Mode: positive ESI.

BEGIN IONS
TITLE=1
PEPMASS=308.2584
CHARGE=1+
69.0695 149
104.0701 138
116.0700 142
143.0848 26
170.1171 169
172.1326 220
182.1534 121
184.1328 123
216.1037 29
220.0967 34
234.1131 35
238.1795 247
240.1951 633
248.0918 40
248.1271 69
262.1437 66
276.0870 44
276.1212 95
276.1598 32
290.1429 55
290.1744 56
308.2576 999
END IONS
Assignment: Best ion formula, uncertain: C19H34NO2+. RT 355 s.
Annotated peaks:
69.0695 C5H9+
104.0701 C4H10NO2+
116.0700 C5H10NO2+ loss of C14H24
143.0848 C11H11+ loss of C8H23NO2
170.1171 C9H16NO2+ loss of C10H18
172.1326 C9H18NO2+ loss of C10H16
182.1534 C11H20NO+ loss of C8H14O
184.1328 C10H18NO2+ loss of C9H16
238.1795 C14H24NO2+ loss of C5H10
240.1951 C14H26NO2+ loss of C5H8
308.2576 C19H34NO2+ (precursor)

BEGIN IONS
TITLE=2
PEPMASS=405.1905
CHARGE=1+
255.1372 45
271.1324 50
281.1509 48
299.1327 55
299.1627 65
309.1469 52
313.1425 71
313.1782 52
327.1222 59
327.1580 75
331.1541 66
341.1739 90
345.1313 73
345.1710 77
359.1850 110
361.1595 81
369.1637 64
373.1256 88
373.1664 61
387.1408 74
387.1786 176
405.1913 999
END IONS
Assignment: C22H29O7+; most likely C22H28O7 as [M+H]+. No structure assigned. Class: Prenol lipids. RT 358 s.
Annotated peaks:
255.1372 C17H19O2+ loss of C5H10O5
271.1324 C17H19O3+ loss of C5H10O4
299.1627 C19H23O3+ loss of C3H6O4
309.1469 C20H21O3+ loss of C2H8O4
313.1425 C19H21O4+ loss of C3H8O3
313.1782 C20H25O3+ loss of C2H4O4
327.1222 C19H19O5+ loss of C3H10O2
327.1580 C20H23O4+ loss of C2H6O3
341.1739 C21H25O4+ loss of CH2O2 + H2O
345.1313 C19H21O6+ loss of C3H8O
387.1786 C22H27O6+ loss of H2O
405.1913 C22H29O7+ (precursor)

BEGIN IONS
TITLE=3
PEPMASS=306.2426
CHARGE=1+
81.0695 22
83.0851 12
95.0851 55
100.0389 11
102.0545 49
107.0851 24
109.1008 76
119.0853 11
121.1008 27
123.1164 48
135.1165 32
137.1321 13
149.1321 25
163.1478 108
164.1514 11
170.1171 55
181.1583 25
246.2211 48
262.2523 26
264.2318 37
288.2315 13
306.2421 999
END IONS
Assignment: The ion is C19H32NO2+. RT 332 s.
Annotated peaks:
81.0695 C6H9+
83.0851 C6H11+
95.0851 C7H11+
100.0389 C4H6NO2+
102.0545 C4H8NO2+
107.0851 C8H11+ loss of C11H21NO2
109.1008 C8H13+ loss of C11H19NO2
119.0853 C9H11+ loss of C10H21NO2
121.1008 C9H13+ loss of C10H19NO2
123.1164 C9H15+ loss of C10H17NO2
135.1165 C10H15+ loss of C9H17NO2
137.1321 C10H17+ loss of C9H15NO2
149.1321 C11H17+ loss of C8H15NO2
163.1478 C12H19+ loss of C7H13NO2
170.1171 C9H16NO2+ loss of C10H16
181.1583 C12H21O+ loss of C7H11NO
246.2211 C17H28N+ loss of C2H4O2
262.2523 C18H32N+ loss of CO2
264.2318 C17H30NO+ loss of C2H2O
288.2315 C19H30NO+ loss of H2O
306.2421 C19H32NO2+ (precursor)

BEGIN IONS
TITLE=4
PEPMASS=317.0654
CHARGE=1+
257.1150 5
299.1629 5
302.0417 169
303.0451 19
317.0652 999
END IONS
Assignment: The ion is C16H13O7+. RT 337 s.
Annotated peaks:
302.0417 C15H10O7+•
317.0652 C16H13O7+ (precursor)

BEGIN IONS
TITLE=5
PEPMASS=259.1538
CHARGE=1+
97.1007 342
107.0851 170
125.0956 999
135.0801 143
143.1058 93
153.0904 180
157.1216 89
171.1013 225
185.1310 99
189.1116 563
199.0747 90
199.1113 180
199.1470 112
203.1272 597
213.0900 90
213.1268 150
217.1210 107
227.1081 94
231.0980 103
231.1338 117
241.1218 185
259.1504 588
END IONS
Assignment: The ion is C13H23O5+. RT 339 s.
Annotated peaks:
97.1007 C7H13+ loss of C6H10O5
107.0851 C8H11+ loss of C5H12O5
125.0956 C8H13O+ loss of C5H10O4
135.0801 C9H11O+ loss of C4H12O4
143.1058 C8H15O2+ loss of C5H8O3
153.0904 C9H13O2+ loss of C4H10O3
157.1216 C9H17O2+ loss of C4H6O3
171.1013 C9H15O3+ loss of C4H8O2
189.1116 C9H17O4+ loss of C4H6O
203.1272 C10H19O4+ loss of C3H4O
259.1504 C13H23O5+ (precursor)

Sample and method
Source given for the study: environmental samples
MS platform: LTQ Orbitrap Elite
Sample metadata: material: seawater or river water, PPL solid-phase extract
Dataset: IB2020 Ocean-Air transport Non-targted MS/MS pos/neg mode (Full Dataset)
